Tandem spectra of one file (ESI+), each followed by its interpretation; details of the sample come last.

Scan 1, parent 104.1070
58.065; 100 C3H8N+
104.107; 48 precursor
60.081; 16 C3H10N+
87.044; 6
62.060; 2
Interpretation: Composition C5H14NO+; not identified further. Class: Organonitrogen compounds. Observed at 26.5 min. Collision energy 53.

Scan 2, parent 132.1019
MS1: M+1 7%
86.097; 100 C5H12N+
92.001; 10
69.070; 7 C5H9+
132.102; 7 precursor
87.044; 6 C4H7O2+
90.055; 3
86.060; 3
68.049; 3
78.881; 3
110.077; 3
Interpretation: Ion C6H14NO2+, likely [M+H]+ of C6H13NO2; structure open. Observed at 26.5 min. Collision energy 53.
Structure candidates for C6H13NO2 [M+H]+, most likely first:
- 0.10 2-(propylamino)propanoic acid, CCCNC(C)C(=O)O
- 0.09 Leucine, CC(C)CC(N)C(=O)O
- 0.81 other

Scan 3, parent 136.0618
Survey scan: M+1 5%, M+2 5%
136.062; 100 precursor
119.035; 22 C5H3N4+
92.024; 8 C4H2N3+
91.055; 5
94.040; 5 C4H4N3+
92.001; 5
128.924; 3
Interpretation: Composition C5H6N5+; not identified further. Observed at 26.5 min. Collision energy 53.

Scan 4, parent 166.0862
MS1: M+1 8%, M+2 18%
120.081; 100 C8H10N+ phenylalanine immonium
103.054; 41 C8H7+
95.049; 13 C6H7O+
92.001; 7
91.054; 6 C7H7+ benzyl/tropylium
93.070; 5 C7H9+ from *Cc1ccccc1
79.054; 5 C6H7+ from *c1ccccc1
166.084; 4
105.045; 3
131.050; 3
Interpretation: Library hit: Phenylalanine; C9H11NO2; [M+H]+; c1ccccc1CC(N)C(=O)O. Stereochemistry is not determined. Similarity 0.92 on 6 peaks. Observed at 26.6 min. Collision energy 53.

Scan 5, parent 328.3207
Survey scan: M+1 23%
328.321; 100 precursor
72.081; 90 C4H10N+
90.091; 20 C4H12NO+
283.262; 20
57.070; 13 C4H9+
70.065; 11 C4H8N+
56.050; 6 C3H6N+
71.085; 5 C5H11+
55.055; 4 C4H7+
199.985; 3
Interpretation: Ion C20H42NO2+, likely [M+H]+ of C20H41NO2; structure open. Class: Fatty Acyls. Observed at 26.6 min. Collision energy 53.
Structure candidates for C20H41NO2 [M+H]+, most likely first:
- 0.16 2-(dimethylamino)ethyl hexadecanoate, CCCCCCCCCCCCCCCC(=O)OCCN(C)C
- 0.09 1-(dimethylamino)ethyl hexadecanoate, CCCCCCCCCCCCCCCC(=O)OC(C)N(C)C
- 0.75 other

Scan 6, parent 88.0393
71.013; 100 C3H3O2+
70.065; 56
88.039; 16 precursor
51.909; 6
Interpretation: Composition C3H6NO2+; not identified further. Observed at 26.6 min. Collision energy 53.

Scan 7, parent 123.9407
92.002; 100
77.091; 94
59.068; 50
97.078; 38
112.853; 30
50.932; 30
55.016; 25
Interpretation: No confident match or formula. Observed at 26.7 min. Collision energy 53.

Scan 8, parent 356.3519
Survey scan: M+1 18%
356.352; 100 precursor
72.081; 88 C4H10N+
90.091; 19 C4H12NO+
70.065; 17 C4H8N+
311.294; 12 C20H39O2+
92.004; 8
57.070; 8 C4H9+
91.999; 7
330.262; 7
67.054; 6 C5H7+
Interpretation: Ion C22H46NO2+, likely [M+H]+ of C22H45NO2; structure open. Observed at 26.7 min. Collision energy 53.
Structure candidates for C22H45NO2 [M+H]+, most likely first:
- 0.28 2-(dimethylamino)ethyl octadecanoate, CCCCCCCCCCCCCCCCCC(=O)OCCN(C)C
- 0.04 1-(dimethylamino)ethyl octadecanoate, CCCCCCCCCCCCCCCCCC(=O)OC(C)N(C)C
- 0.68 other

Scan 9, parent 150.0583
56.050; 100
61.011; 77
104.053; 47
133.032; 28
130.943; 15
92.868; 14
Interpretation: No annotation. Observed at 26.7 min. Collision energy 53.

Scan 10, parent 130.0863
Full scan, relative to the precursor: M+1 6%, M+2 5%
88.039; 100 C3H6NO2+
71.013; 84 C3H3O2+
84.081; 36 C5H10N+
130.087; 15 precursor
74.097; 11 C4H12N+
57.070; 10 C4H9+
85.040; 9
70.029; 6 C3H4NO+
70.065; 5 C4H8N+
71.061; 5
Interpretation: Composition C6H12NO2+; not identified further. Observed at 26.7 min. Collision energy 53.

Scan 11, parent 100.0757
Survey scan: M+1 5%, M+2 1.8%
87.068; 100
61.040; 65
72.045; 38 C3H6NO+
61.029; 15
58.065; 7 C3H8N+
70.065; 5 C4H8N+
56.050; 3
86.060; 3
74.018; 3
64.074; 2
Interpretation: Composition C5H10NO+; not identified further. Observed at 26.7 min. Collision energy 53.

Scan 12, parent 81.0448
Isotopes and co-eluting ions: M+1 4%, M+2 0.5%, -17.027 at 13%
54.034; 100 C3H4N+
81.045; 61 precursor
53.998; 40
Interpretation: Ion C4H5N2+, likely [M+H]+ of C4H4N2; structure open. Observed at 26.8 min. Collision energy 53.
Structure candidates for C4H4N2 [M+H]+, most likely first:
- 0.30 Pyrimidine, c1cncnc1
- 0.17 Pyrazine, c1cnccn1
- 0.09 Succinonitrile, N#CCCC#N
- 0.08 Pyridazine, c1ccnnc1
- 0.06 cyclobut-3-ene-1,2-diimine, N=c1ccc1=N
- 0.30 other

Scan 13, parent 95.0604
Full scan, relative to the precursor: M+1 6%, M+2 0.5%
54.034; 100 C3H4N+
55.042; 3
Interpretation: Composition C5H7N2+; not identified further. Observed at 26.8 min. Collision energy 53.

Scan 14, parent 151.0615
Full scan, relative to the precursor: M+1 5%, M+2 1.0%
151.062; 100 precursor
110.035; 10 C4H4N3O+
133.051; 5 C6H5N4+
55.030; 4 C2H3N2+
94.040; 4 C4H4N3+
124.051; 3 C5H6N3O+
82.040; 3 C3H4N3+
69.045; 3 C3H5N2+
106.040; 2 C5H4N3+
67.029; 2 C3H3N2+
Interpretation: Composition C6H7N4O+; not identified further. Observed at 26.8 min. Collision energy 53.

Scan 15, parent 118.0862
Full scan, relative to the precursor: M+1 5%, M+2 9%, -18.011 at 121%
52.019; 100 C3H2N+
56.050; 96 C3H6N+
74.060; 80 C3H8NO+
92.000; 65
79.029; 58
103.054; 29
102.056; 22 C4H8NO2+
58.066; 19 C3H8N+
102.091; 19
62.090; 19
Interpretation: Composition C5H12NO2+; not identified further. Observed at 26.8 min. Collision energy 53.

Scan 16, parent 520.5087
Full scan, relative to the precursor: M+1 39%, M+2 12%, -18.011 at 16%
520.509; 100 precursor
67.054; 26 C5H7+
55.055; 17 C4H7+
79.054; 17 C6H7+
82.065; 15 C5H8N+
264.269; 12 C18H34N+
81.070; 11 C6H9+
157.902; 10
69.070; 9 C5H9+
Interpretation: Fragments are those of a ceramide. Mass fits Cer 18:1;O2/16:0, C34H67NO3, as [M+H-H2O]+. Observed at 26.8 min. Collision energy 53.

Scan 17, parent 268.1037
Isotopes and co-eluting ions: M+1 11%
136.062; 100 C5H6N5+ protonated adenine
268.104; 17 precursor
119.035; 16 C5H3N4+
137.046; 11 C5H5N4O+
94.040; 2 C4H4N3+
137.055; 2
223.136; 2
57.034; 2 C3H5O+
Interpretation: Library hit: Adenosine; C10H13N5O4; [M+H]+; C1(CO)OC(n2cnc3c(N)ncnc32)C(O)C1O. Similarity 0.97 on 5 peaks. Observed at 26.9 min. Collision energy 53.

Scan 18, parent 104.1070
58.066; 100 C3H8N+
104.107; 40 precursor
60.081; 12 C3H10N+
87.044; 3
92.002; 2
72.081; 2
86.060; 2
Interpretation: Composition C5H14NO+; not identified further. Class: Organonitrogen compounds. Observed at 26.9 min. Collision energy 53.

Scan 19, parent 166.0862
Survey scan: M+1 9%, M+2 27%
120.081; 100 C8H10N+ phenylalanine immonium
103.054; 40 C8H7+
95.049; 10 C6H7O+
91.054; 7 C7H7+ benzyl/tropylium
79.054; 4 C6H7+ from *c1ccccc1
93.070; 4 C7H9+ from *Cc1ccccc1
118.065; 3 C8H8N+
96.044; 3
131.049; 3
60.091; 3
Interpretation: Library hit: Phenylalanine; C9H11NO2; [M+H]+; NC(Cc1ccccc1)C(=O)O. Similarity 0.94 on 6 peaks. Observed at 27.0 min. Collision energy 53.

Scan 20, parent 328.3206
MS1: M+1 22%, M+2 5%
328.321; 100 precursor
72.081; 94 C4H10N+
283.263; 24 C18H35O2+
90.091; 17 C4H12NO+
70.065; 14 C4H8N+
57.070; 11 C4H9+
81.070; 6 C6H9+
95.086; 4 C7H11+
286.140; 4
57.058; 4
Interpretation: Ion C20H42NO2+, likely [M+H]+ of C20H41NO2; structure open. Observed at 27.0 min. Collision energy 53.
Structure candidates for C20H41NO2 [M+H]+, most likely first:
- 0.16 2-(dimethylamino)ethyl hexadecanoate, CCCCCCCCCCCCCCCC(=O)OCCN(C)C
- 0.09 1-(dimethylamino)ethyl hexadecanoate, CCCCCCCCCCCCCCCC(=O)OC(C)N(C)C
- 0.75 other

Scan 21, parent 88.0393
71.013; 100 C3H3O2+
70.065; 59
88.039; 28 precursor
Interpretation: Composition C3H6NO2+; not identified further. Observed at 27.0 min. Collision energy 53.

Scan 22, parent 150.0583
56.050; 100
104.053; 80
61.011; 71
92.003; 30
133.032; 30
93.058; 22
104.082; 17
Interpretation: Not annotated. Observed at 27.0 min. Collision energy 53.

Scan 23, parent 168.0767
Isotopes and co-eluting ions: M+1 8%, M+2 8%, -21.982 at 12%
140.082; 100 C6H10N3O+
168.077; 56 precursor
69.045; 51 C3H5N2+
92.004; 49
112.087; 19 C5H10N3+
89.060; 17
94.074; 16
100.921; 13
Interpretation: Composition C7H10N3O2+; not identified further. Observed at 27.0 min. Collision energy 53.

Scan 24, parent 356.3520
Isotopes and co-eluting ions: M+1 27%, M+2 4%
356.352; 100 precursor
72.081; 95 C4H10N+
90.091; 19 C4H12NO+
311.294; 17
70.065; 14 C4H8N+
57.071; 11 C4H9+
142.848; 6
180.852; 6
217.954; 6
95.085; 6 C7H11+
Interpretation: Ion C22H46NO2+, likely [M+H]+ of C22H45NO2; structure open. Class: Fatty Acyls. Observed at 27.0 min. Collision energy 53.
Structure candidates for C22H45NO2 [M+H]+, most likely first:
- 0.28 2-(dimethylamino)ethyl octadecanoate, CCCCCCCCCCCCCCCCCC(=O)OCCN(C)C
- 0.04 1-(dimethylamino)ethyl octadecanoate, CCCCCCCCCCCCCCCCCC(=O)OC(C)N(C)C
- 0.68 other

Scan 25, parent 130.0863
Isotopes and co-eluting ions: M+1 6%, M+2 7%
88.039; 100 C3H6NO2+
71.013; 85 C3H3O2+
84.081; 33 C5H10N+
130.087; 12 precursor
74.097; 10 C4H12N+
57.070; 9 C4H9+
85.040; 9
56.050; 4 C3H6N+
104.082; 3
80.999; 3
Interpretation: Composition C6H12NO2+; not identified further. Observed at 27.1 min. Collision energy 53.

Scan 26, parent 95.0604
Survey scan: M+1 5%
54.034; 100 C3H4N+
55.042; 3
95.060; 2 precursor
Interpretation: Composition C5H7N2+; not identified further. Possibly formed in the source. Observed at 27.1 min. Collision energy 53.

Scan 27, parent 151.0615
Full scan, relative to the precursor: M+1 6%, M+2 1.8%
151.062; 100 precursor
110.035; 13 C4H4N3O+
133.051; 8 C6H5N4+
94.040; 5 C4H4N3+
55.029; 5 C2H3N2+
82.040; 4 C3H4N3+
124.051; 3 C5H6N3O+
69.045; 3 C3H5N2+
67.029; 3 C3H3N2+
106.040; 3 C5H4N3+
Interpretation: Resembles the [M+H]+ spectrum of Hypoxanthine (O=c1[nH]cnc2[nH]cnc12, m/z 137.0458); the precursor differs by +CH2. So [M+H]+ of C6H6N4O. The formula is firmer than the structure. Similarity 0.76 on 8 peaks. Observed at 27.1 min. Collision energy 53.

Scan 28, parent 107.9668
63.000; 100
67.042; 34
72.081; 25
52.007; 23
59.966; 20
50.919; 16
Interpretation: Unknown. Observed at 27.2 min. Collision energy 53.

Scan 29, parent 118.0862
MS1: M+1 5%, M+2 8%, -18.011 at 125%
52.019; 100 C3H2N+
56.050; 84 C3H6N+
74.060; 81 C3H8NO+
79.029; 68
103.054; 23
111.882; 17
52.059; 17
Interpretation: Composition C5H12NO2+; not identified further. Observed at 27.2 min. Collision energy 53.

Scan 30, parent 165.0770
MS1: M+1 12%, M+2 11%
165.077; 100 precursor
108.056; 9 C5H6N3+
69.045; 7 C3H5N2+
77.091; 7
92.002; 7
81.045; 7 C4H5N2+
124.051; 6 C5H6N3O+
82.945; 6
138.965; 5
93.047; 4
Interpretation: Composition C7H9N4O+; not identified further. Observed at 27.2 min. Collision energy 53.

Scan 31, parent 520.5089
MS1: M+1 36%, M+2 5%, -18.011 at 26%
520.510; 100 precursor
264.269; 24 C18H34N+
55.055; 18 C4H7+
92.000; 15
67.054; 14 C5H7+
79.054; 14 C6H7+
92.006; 13
81.070; 12 C6H9+
82.065; 10 C5H8N+
280.262; 10
Interpretation: Lipid: Cer 18:1;O2/16:0 (C34H67NO3, [M+H-H2O]+). Observed at 27.3 min. Collision energy 53.

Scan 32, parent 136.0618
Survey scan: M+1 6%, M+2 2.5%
136.062; 100 precursor
119.036; 26 C5H3N4+
94.040; 5 C4H4N3+
121.884; 5
91.054; 5
94.094; 4
Interpretation: Composition C5H6N5+; not identified further. Class: Imidazopyrimidines. Observed at 27.3 min. Collision energy 53.

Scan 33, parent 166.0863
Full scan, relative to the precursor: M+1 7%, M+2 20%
120.081; 100 C8H10N+ phenylalanine immonium
103.054; 44 C8H7+
95.049; 10 C6H7O+
79.055; 8 C6H7+ from *c1ccccc1
92.000; 7
92.005; 6
166.085; 5 precursor
93.070; 4 C7H9+ from *Cc1ccccc1
105.045; 4
91.055; 3 C7H7+ benzyl/tropylium
Interpretation: Level 2: Phenylalanine | C9H11NO2 | [M+H]+ | NC(Cc1ccccc1)C(=O)O. Class: Organic acids and derivatives / Carboxylic acids and derivatives. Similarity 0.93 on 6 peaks. Observed at 27.3 min. Collision energy 53.

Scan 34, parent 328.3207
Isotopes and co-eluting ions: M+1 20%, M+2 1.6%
72.081; 100 C4H10N+
328.321; 98 precursor
283.263; 25 C18H35O2+
90.092; 23 C4H12NO+
57.070; 12 C4H9+
70.065; 10 C4H8N+
71.086; 4 C5H11+
56.050; 4 C3H6N+
109.102; 4
Interpretation: Ion C20H42NO2+, likely [M+H]+ of C20H41NO2; structure open. Class: Fatty Acyls. Observed at 27.3 min. Collision energy 53.
Structure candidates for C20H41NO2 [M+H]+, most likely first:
- 0.16 2-(dimethylamino)ethyl hexadecanoate, CCCCCCCCCCCCCCCC(=O)OCCN(C)C
- 0.09 1-(dimethylamino)ethyl hexadecanoate, CCCCCCCCCCCCCCCC(=O)OC(C)N(C)C
- 0.75 other

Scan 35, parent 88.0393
71.013; 100 C3H3O2+
70.065; 34
88.039; 18 precursor
82.994; 6
58.065; 5
Interpretation: Composition C3H6NO2+; not identified further. Observed at 27.4 min. Collision energy 53.

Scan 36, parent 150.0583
56.050; 100 C3H6N+
61.011; 98 C2H5S+
104.053; 77 C4H10NS+
133.032; 40 C5H9O2S+
102.055; 19 C4H8NO2+
61.036; 17
Interpretation: C5H11NO2S, seen as [M+H]+. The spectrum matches Methionine, OC(=O)C(N)CCSC (MSI level 2). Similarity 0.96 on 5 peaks. Observed at 27.4 min. Collision energy 53.

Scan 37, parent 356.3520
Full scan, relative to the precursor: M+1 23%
356.352; 100 precursor
72.081; 97 C4H10N+
90.091; 22 C4H12NO+
311.295; 14 C20H39O2+
57.070; 11 C4H9+
70.065; 10 C4H8N+
190.107; 9
92.003; 8
90.084; 6
199.250; 6
Interpretation: Ion C22H46NO2+, likely [M+H]+ of C22H45NO2; structure open. Class: Fatty Acyls. Observed at 27.4 min. Collision energy 53.
Structure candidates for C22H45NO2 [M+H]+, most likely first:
- 0.28 2-(dimethylamino)ethyl octadecanoate, CCCCCCCCCCCCCCCCCC(=O)OCCN(C)C
- 0.04 1-(dimethylamino)ethyl octadecanoate, CCCCCCCCCCCCCCCCCC(=O)OC(C)N(C)C
- 0.68 other

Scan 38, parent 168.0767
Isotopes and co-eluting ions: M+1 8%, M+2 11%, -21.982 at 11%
140.082; 100 C6H10N3O+
69.045; 61 C3H5N2+
168.077; 54 precursor
151.062; 23
89.059; 21
112.087; 17 C5H10N3+
120.908; 14
131.172; 13
Interpretation: Composition C7H10N3O2+; not identified further. Observed at 27.4 min. Collision energy 53.

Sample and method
Species: Mus musculus
MS platform: Thermo Q Exactive Orbitrap
Preparation in this study: Duodenal content extracted with acetone/acetonitrile/methanol with amino acid internal standards; HILIC (ZIC-HILIC) LC-MS/MS on Q Exactive Orbitrap, polarity switching, data-dependent MS2; QC-based normalization.
Study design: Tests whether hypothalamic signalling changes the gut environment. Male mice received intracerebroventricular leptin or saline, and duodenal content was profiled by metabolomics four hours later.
Time: 4 h after injection
Material: duodenum intestinal content
Treatment: vehicle (saline)
Sample: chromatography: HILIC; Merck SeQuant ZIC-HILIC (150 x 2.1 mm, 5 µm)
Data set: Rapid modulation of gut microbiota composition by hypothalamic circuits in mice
